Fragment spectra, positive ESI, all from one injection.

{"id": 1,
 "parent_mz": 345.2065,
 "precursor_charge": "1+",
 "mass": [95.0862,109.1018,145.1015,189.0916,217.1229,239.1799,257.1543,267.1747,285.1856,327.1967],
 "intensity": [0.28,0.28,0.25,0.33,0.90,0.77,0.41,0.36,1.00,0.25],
 "annotation": ["C7H11+","C8H13+","C11H13+","C12H13O2+","C14H17O2+","C18H23+","C17H21O2+","C19H23O+","C19H25O2+","C21H27O3+"]}
Interpretation: The ion is C21H29O4+. Retention time: 813 s.

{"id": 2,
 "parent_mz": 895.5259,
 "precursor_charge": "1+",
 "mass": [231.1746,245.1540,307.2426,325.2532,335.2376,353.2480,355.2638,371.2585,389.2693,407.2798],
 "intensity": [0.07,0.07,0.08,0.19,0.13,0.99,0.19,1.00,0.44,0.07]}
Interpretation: No confident match or formula. Retention time: 810 s.

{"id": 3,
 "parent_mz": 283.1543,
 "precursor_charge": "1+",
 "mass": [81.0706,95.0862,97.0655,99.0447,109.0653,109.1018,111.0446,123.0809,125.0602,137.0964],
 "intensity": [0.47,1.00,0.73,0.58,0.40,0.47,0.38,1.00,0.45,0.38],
 "annotation": ["C6H9+","C7H11+","C6H9O+","C5H7O2+","C7H9O+","C8H13+","C6H7O2+","C8H11O+","C7H9O2+","C9H13O+"]}
Interpretation: Ion C15H23O5+, likely [M+H]+ of C15H22O5; structure open. Retention time: 810 s.
Candidates for C15H22O5 [M+H]+, with the chance of each: artemisinin, CC1CCC2C(C)C(=O)OC3OC4(C)CCC1C32OO4, p=11% | CC(C=CC1(O)C2(C)COC1(C)CC(O)C2)=CC(=O)O, p=5% | not listed, p=84%

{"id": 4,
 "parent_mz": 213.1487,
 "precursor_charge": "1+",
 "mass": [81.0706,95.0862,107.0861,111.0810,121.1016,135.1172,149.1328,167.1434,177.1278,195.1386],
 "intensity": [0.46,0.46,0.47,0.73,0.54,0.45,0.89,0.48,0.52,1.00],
 "annotation": ["C6H9+","C7H11+","C8H11+","C7H11O+","C9H13+","C10H15+","C11H17+","C11H19O+","C12H17O+","C12H19O2+"]}
Interpretation: The ion is C12H21O3+. Retention time: 814 s.

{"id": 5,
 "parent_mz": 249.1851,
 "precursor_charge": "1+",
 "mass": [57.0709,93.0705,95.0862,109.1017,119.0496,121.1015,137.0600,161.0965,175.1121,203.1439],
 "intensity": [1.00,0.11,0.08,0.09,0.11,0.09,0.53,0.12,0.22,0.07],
 "annotation": ["C4H9+","C7H9+","C7H11+","C8H13+","C8H7O+","C9H13+","C8H9O2+","C11H13O+","C12H15O+","C14H19O+"]}
Interpretation: The ion is C16H25O2+. Retention time: 815 s.

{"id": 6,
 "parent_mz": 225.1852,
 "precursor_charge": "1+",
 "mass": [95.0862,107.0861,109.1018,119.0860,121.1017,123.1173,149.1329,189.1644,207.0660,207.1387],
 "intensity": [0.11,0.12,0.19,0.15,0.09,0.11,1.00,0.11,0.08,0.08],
 "annotation": ["C7H11+","C8H11+","C8H13+","C9H11+","C9H13+","C9H15+","C11H17+","C14H21+","",""]}
Interpretation: Ion C14H25O2+, likely [M+H]+ of C14H24O2; structure open. Retention time: 810 s.

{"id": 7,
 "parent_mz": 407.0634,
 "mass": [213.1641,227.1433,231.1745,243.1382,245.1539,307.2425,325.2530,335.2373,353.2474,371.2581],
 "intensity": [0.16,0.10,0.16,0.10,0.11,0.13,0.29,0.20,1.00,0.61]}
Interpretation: Unassigned. Retention time: 813 s.

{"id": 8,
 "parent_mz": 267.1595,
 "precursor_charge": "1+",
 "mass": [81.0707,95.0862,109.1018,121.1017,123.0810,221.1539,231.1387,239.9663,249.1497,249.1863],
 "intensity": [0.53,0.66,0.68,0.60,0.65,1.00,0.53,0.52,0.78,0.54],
 "annotation": ["C6H9+","C7H11+","C8H13+","C9H13+","C8H11O+","C14H21O2+","C15H19O2+","","C15H21O3+",""]}
Interpretation: The ion is C15H23O4+. Retention time: 811 s.
Candidates, with the chance of each: Dihydroartemisinin, CC1CCC2C(C)C(O)OC3OC4(C)CCC1C32OO4 as [M+H-H2O]+, p=10% | CC1=COC2OC3(C)CCC4C(C)CCC1C24OO3 as [M+H]+, p=6% | Deoxyartemisinin, CC1CCC2C(C)C(=O)OC3OC4(C)CCC1C32O4 as [M+H]+, p=5% | not listed, p=79%

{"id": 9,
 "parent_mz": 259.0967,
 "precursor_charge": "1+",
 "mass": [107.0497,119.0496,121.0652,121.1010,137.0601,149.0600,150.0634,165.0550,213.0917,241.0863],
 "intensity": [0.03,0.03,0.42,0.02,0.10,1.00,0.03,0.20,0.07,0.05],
 "annotation": ["","","C8H9O+","","C8H9O2+","C9H9O2+","","C9H9O3+","C14H13O2+","C15H13O3+"]}
Interpretation: The ion is C15H15O4+. Class: Stilbenes. Retention time: 812 s.

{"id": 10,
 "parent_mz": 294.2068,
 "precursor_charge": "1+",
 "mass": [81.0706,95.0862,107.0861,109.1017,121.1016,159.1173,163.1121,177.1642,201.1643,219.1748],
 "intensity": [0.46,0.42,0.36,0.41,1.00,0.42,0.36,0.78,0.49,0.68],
 "annotation": ["C6H9+","C7H11+","C8H11+","C8H13+","C9H13+","C12H15+","C11H15O+","C13H21+","C15H21+","C15H23O+"]}
Interpretation: The ion is C17H28NO3+. Retention time: 814 s.

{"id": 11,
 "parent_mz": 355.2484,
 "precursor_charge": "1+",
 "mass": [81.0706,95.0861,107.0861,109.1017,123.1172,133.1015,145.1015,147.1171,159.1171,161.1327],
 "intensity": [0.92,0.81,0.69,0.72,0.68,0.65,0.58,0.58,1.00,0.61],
 "annotation": ["C6H9+","C7H11+","C8H11+","C8H13+","C9H15+","C10H13+","C11H13+","C11H15+","C12H15+","C12H17+"]}
Interpretation: Tentative composition C20H35O5+. Retention time: 812 s.

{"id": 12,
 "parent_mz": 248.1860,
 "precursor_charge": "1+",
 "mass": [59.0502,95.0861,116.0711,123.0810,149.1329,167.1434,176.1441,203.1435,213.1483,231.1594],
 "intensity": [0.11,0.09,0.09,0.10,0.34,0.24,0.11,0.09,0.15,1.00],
 "annotation": ["C3H7O+","C7H11+","","C8H11O+","C11H17+","C11H19O+","C12H18N+","","","C12H23O4+"]}
Interpretation: The ion is C12H26NO4+. Retention time: 810 s.

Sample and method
Organism or sample type: Mus musculus
Instrument: Q-Exactive
Study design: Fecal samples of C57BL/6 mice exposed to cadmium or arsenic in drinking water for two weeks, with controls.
Time: 2 weeks exposure
Medium: drinking water
Method: nanoLC Q-Exactive positive DDA
Strain: C57BL/6
Material: feces
Title: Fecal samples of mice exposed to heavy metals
